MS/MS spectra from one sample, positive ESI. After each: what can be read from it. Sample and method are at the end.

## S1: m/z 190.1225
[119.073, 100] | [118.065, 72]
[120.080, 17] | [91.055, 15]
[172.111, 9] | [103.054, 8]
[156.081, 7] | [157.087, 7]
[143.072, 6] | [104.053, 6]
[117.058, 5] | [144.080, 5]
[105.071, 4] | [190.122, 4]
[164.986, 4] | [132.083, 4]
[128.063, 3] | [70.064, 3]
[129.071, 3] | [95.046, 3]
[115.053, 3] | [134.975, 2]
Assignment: The ion is C12H16NO+. Possibly formed in the source. RT 141 s.
Peaks:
  91.055 C7H7+ (loss of C5H9NO)
  103.054 C8H7+ (loss of C4H9NO)
  105.071 C8H9+ (loss of C4H7NO)
  118.065 C8H8N+ (loss of C4H8O)
  119.073 C8H9N+•
  120.080 C8H10N+ (loss of C4H6O)
  144.080 C10H10N+ (loss of C2H6O)
  156.081 C11H10N+ (loss of CH6O)
  172.111 C12H14N+ (loss of H2O)
  190.122 precursor

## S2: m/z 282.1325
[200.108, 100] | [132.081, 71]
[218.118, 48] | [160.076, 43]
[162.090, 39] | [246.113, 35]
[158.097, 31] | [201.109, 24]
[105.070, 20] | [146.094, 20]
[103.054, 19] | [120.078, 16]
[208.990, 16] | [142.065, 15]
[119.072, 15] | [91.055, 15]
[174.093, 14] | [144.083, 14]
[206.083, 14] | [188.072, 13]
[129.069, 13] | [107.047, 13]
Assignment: Likely formula C14H19NO5 ([M+H]+, ion C14H20NO5+). Class: Carboxylic acids and derivatives. RT 100 s.
Peaks:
  91.055 C7H7+
  103.054 C8H7+
  105.070 C8H9+
  119.072 C8H9N+•
  129.069 C10H9+
  132.081 C9H10N+
  142.065 C10H8N+
  158.097 C11H12N+
  160.076 C10H10NO+
  200.108 C13H14NO+ (loss of CH6O4)
  218.118 C13H16NO2+ (loss of CH2O2 + H2O)
  246.113 C14H16NO3+ (loss of 2 H2O)

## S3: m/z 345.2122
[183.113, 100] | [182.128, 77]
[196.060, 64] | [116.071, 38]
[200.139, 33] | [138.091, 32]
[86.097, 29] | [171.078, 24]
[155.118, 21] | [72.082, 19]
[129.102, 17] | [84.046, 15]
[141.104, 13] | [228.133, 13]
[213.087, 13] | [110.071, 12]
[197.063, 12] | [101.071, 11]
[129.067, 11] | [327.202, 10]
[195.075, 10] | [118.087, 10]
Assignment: Likely formula C15H28N4O5 ([M+H]+, ion C15H29N4O5+). RT 97 s.
Peaks:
  84.046 C4H6NO+
  86.097 C5H12N+
  101.071 C4H9N2O+
  110.071 C5H8N3+
  116.071 C5H10NO2+
  118.087 C5H12NO2+
  129.067 C5H9N2O2+
  138.091 C8H12NO+
  155.118 C8H15N2O+
  171.078 C10H9N3+•
  182.128 C9H16N3O+
  183.113 C9H15N2O2+
  200.139 C9H18N3O2+
  213.087 C9H13N2O4+
  228.133 C10H18N3O3+
  327.202 C15H27N4O4+ (loss of H2O)
Candidates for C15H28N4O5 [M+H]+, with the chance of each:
  Gln-Val-Val, CC(C)C(NC(=O)C(NC(=O)C(N)CCC(N)=O)C(C)C)C(=O)O: 0.45
  Val-Gln-Val, CC(C)C(N)C(=O)NC(CCC(N)=O)C(=O)NC(C(=O)O)C(C)C: 0.05
  something else: 0.50

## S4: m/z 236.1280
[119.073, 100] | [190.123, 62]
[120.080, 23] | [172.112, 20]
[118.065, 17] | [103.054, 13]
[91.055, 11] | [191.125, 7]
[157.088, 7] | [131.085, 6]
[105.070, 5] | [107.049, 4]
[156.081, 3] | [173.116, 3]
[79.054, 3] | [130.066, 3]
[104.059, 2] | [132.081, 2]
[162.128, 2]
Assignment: Likely formula C13H17NO3 ([M+H]+, ion C13H18NO3+). Class: Carboxylic acids and derivatives. RT 137 s.
Peaks:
  91.055 C7H7+
  103.054 C8H7+
  105.070 C8H9+
  118.065 C8H8N+
  119.073 C8H9N+•
  120.080 C8H10N+
  131.085 C10H11+
  172.112 C12H14N+ (loss of CH2O2 + H2O)
  190.123 C12H16NO+ (loss of CH2O2)
Candidates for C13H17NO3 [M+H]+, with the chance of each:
  CC(=O)C(C)NC(Cc1ccccc1)C(=O)O (in silico): 0.19
  something else: 0.81

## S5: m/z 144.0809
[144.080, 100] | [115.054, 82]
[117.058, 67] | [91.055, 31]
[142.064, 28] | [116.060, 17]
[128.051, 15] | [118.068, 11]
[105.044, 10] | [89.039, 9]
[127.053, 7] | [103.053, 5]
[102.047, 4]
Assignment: The ion is C10H10N+. Class: Indoles and derivatives. RT 141 s.
Peaks:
  89.039 C7H5+ (loss of C3H5N)
  91.055 C7H7+ (loss of C3H3N)
  115.054 C9H7+ (loss of CH3N)
  117.058 C8H7N+•
  127.053 C10H7+ (loss of NH3)
  144.080 precursor

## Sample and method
Source given for the study: food metagenome
Acquired on: maXis
Preparation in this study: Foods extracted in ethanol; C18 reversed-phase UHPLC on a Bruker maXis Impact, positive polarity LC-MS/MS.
Sample: extract: ethanol; material: food; dose: 1x dilution; method: C18 RP-UHPLC, positive mode, maXis Impact
Project: FOOD Project - Plate 1
